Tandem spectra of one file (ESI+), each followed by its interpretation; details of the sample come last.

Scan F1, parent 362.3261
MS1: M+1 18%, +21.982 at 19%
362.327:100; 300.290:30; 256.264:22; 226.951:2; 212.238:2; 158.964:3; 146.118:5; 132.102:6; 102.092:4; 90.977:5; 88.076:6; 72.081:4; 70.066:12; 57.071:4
Composition C20H44NO4+; not identified further. Class: Organonitrogen compounds. RT = 6.7 min Energy setting: 40.

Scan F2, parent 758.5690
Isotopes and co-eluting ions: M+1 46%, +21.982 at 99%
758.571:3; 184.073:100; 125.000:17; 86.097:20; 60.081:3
PC 34:2, C42H80NO8P, [M+H]+; phosphatidylcholine by its class-specific fragments. RT = 7.0 min Energy setting: 40.

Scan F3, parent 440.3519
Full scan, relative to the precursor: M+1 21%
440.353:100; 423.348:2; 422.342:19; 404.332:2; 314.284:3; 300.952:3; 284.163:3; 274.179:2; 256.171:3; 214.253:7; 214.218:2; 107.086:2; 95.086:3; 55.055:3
Best ion formula, uncertain: C29H46NO2+. RT = 6.9 min Energy setting: 40.

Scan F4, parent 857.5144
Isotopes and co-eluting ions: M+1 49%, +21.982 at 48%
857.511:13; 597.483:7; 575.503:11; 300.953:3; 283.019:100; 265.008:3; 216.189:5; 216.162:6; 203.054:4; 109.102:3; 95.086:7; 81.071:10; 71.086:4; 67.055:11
Likely formula C43H79O13P ([M+Na]+, ion C43H79NaO13P+). Class: Glycerophospholipids. RT = 6.9 min Energy setting: 40.

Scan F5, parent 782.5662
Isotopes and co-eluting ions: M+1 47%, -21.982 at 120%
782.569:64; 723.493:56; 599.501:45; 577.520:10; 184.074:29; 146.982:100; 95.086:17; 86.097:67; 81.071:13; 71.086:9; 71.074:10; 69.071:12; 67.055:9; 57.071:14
Best ion formula, uncertain: C42H82NNaO8P+. RT = 6.9 min Energy setting: 40.

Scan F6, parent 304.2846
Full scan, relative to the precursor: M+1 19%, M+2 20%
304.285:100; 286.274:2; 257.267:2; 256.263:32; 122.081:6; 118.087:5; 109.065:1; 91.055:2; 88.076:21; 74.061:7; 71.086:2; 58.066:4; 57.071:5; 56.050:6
Composition C17H38NO3+; not identified further. Class: Organonitrogen compounds. RT = 7.0 min Energy setting: 40.

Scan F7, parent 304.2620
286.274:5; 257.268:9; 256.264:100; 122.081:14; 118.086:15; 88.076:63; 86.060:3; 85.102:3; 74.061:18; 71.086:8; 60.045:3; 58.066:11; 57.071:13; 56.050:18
Composition C18H35NNaO+; not identified further. Another ion of the same compound would help confirm this. RT = 7.0 min Energy setting: 40.

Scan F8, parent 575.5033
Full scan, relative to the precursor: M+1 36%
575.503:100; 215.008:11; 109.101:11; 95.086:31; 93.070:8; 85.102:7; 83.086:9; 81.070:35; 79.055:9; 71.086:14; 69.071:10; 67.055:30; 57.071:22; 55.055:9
Likely formula C37H68O5 ([M+H-H2O]+, ion C37H67O4+). RT = 6.8 min Energy setting: 40.

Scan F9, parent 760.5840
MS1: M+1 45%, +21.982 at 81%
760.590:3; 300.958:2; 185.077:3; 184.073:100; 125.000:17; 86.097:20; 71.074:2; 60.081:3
phosphatidylcholine; PC 34:1; C42H82NO8P; [M+H]+. RT = 6.6 min Energy setting: 40.

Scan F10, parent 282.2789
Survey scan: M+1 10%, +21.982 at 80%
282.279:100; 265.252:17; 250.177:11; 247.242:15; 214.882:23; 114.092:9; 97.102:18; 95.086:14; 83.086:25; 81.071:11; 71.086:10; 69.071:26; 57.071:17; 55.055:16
Composition C18H36NO+; not identified further. Class: Fatty Acyls. RT = 7.0 min Energy setting: 40.

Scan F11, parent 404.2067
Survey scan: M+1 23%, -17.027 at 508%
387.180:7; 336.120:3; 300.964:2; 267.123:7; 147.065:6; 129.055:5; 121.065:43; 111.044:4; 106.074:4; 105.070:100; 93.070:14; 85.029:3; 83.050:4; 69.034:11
Likely formula C22H26O6 ([M+NH4]+, ion C22H30NO6+). RT = 6.5 min Energy setting: 40.
Possible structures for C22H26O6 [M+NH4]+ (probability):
  Cc1ccc(C2OC3COC(c4ccc(C)cc4)OC3C(C(O)CO)O2)cc1 0.47
  Cc1ccc(C2OCC(C(O)C(O)C3COC(c4ccc(C)cc4)O3)O2)cc1 0.09
  Cc1ccccc1C1OC2COC(c3ccccc3C)OC2C(C(O)CO)O1 0.04
  Cc1ccc(C2OCC(C3OC(c4ccc(C)cc4)OC3C(O)CO)O2)cc1 0.03
  none of these 0.37

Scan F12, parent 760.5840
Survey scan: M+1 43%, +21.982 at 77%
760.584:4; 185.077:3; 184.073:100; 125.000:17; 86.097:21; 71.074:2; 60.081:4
Fragments are those of a phosphatidylcholine. Mass fits PC 34:1, C42H82NO8P, as [M+H]+. RT = 6.8 min Energy setting: 40.

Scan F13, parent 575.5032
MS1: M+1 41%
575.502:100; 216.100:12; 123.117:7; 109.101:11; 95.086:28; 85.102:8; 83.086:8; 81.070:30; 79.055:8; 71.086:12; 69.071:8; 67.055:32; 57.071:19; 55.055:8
Likely formula C37H68O5 ([M+H-H2O]+, ion C37H67O4+). RT = 6.6 min Energy setting: 40.

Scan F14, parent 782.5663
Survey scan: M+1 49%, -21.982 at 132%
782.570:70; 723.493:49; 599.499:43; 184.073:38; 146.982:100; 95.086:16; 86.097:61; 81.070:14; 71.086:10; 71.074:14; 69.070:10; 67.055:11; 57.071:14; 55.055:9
Best ion formula, uncertain: C42H82NNaO8P+. RT = 6.5 min Energy setting: 40.

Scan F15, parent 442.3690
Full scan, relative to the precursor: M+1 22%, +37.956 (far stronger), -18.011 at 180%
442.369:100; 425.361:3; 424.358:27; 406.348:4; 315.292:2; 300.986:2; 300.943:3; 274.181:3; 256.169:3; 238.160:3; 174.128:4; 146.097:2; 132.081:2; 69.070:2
Composition C29H48NO2+; not identified further. RT = 6.9 min Energy setting: 40.

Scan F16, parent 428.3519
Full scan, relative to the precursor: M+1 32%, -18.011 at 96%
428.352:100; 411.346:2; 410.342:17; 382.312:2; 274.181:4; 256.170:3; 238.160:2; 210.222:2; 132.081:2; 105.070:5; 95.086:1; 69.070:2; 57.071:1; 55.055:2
Best ion formula, uncertain: C28H46NO2+. RT = 6.6 min Energy setting: 40.

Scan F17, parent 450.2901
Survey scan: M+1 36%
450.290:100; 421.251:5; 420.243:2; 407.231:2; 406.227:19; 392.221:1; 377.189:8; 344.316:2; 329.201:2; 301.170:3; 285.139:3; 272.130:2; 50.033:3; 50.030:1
Composition C31H36N3+; not identified further. RT = 6.6 min Energy setting: 40.

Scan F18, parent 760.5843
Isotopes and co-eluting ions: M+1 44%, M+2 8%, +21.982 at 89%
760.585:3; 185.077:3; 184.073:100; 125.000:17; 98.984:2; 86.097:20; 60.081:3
[M+H]+ of PC 34:1, C42H82NO8P (rule-based lipid annotation). RT = 7.0 min Energy setting: 40.

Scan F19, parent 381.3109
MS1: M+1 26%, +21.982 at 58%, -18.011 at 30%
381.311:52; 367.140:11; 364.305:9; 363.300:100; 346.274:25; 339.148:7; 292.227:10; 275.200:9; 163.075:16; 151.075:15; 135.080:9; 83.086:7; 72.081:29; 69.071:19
Best ion formula, uncertain: C22H41N2O3+. RT = 6.8 min Energy setting: 40.

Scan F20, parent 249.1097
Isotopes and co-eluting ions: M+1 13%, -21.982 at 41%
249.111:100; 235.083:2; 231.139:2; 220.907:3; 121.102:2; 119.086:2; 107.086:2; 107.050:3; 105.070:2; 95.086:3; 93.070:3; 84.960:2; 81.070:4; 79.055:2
Likely formula C12H18O4 ([M+Na]+, ion C12H18NaO4+). RT = 6.8 min Energy setting: 40.

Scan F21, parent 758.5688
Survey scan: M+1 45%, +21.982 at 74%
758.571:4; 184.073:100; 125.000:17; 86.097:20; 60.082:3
Fragments are those of a phosphatidylcholine. Mass fits PC 34:2, C42H80NO8P, as [M+H]+. RT = 6.8 min Energy setting: 40.

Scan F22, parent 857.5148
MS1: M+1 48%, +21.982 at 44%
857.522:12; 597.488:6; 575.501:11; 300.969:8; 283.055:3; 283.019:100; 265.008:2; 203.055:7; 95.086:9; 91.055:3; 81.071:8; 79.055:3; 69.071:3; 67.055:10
Likely formula C43H79O13P ([M+Na]+, ion C43H79NaO13P+). Class: Glycerophospholipids. RT = 6.6 min Energy setting: 40.

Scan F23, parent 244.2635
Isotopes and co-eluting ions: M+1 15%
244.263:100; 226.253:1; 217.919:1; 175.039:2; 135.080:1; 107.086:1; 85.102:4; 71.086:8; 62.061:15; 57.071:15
Likely formula C15H33NO ([M+H]+, ion C15H34NO+). RT = 6.8 min Energy setting: 40.
Possible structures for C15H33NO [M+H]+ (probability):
  2-(tridecan-2-ylamino)ethanol, CCCCCCCCCCCC(C)NCCO 0.16
  none of these 0.84

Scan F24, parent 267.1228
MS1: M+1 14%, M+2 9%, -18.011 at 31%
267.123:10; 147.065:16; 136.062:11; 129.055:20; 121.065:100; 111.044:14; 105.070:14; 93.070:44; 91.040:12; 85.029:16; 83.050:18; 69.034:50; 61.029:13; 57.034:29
Composition C14H19O5+; not identified further. RT = 6.5 min Energy setting: 40.
Possible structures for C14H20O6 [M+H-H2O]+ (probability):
  Cc1ccc(C2OC(CO)C(O)C(C(O)CO)O2)cc1 0.06
  Cc1ccc(C2OCC(O)C(C(O)C(O)CO)O2)cc1 0.06
  none of these 0.88

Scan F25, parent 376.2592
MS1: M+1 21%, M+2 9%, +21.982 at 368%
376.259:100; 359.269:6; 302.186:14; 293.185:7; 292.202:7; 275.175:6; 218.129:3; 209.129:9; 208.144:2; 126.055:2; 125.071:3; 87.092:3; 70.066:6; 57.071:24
Composition C21H34N3O3+; not identified further. RT = 6.5 min Energy setting: 40.

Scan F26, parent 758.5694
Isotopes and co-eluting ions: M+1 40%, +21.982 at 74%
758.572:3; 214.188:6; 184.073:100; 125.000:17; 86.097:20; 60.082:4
Lipid: PC 34:2 (C42H80NO8P, [M+H]+). RT = 6.6 min Energy setting: 40.

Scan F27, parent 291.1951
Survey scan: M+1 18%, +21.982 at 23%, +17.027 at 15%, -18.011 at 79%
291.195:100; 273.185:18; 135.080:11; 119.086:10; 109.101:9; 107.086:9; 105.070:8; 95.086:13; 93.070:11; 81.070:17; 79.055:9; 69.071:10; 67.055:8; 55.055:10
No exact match. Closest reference: FA 18:3;O2 ([M+H-H2O]+ 293.2111), shifted by -2.0157 (-H2). (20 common, 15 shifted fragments) Ion formula C18H27O3+. Treat the relationship as a lead only. RT = 6.5 min Energy setting: 40.

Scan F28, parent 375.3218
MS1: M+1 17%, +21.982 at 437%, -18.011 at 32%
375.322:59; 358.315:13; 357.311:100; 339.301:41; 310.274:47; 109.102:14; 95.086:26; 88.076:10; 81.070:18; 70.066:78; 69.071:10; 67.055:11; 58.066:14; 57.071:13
Best ion formula, uncertain: C20H43N2O4+. RT = 6.8 min Energy setting: 40.

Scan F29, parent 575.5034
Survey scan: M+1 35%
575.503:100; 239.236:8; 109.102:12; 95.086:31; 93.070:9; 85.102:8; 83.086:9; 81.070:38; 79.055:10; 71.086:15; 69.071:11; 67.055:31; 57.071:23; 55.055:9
Likely formula C37H68O5 ([M+H-H2O]+, ion C37H67O4+). RT = 7.0 min Energy setting: 40.

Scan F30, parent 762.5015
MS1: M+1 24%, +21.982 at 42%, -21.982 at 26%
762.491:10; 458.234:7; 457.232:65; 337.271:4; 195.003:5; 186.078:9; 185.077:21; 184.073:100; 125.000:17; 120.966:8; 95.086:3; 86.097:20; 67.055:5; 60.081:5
Composition C41H74NNaO8P+; not identified further. RT = 6.8 min Energy setting: 40.

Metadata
Organism: Triticum aestivum
Mass spectrometer: Thermo Q Exactive HF-X Orbitrap
Run details: strain: Zhoumai 22; extract: 80% methanol; method: positive polarity, C18; material: grain; sample source: wheat grains; chromatography: Reversed phase; Thermo Hypersil GOLD C18 (100 x 2.1mm, 1.9um)
Title: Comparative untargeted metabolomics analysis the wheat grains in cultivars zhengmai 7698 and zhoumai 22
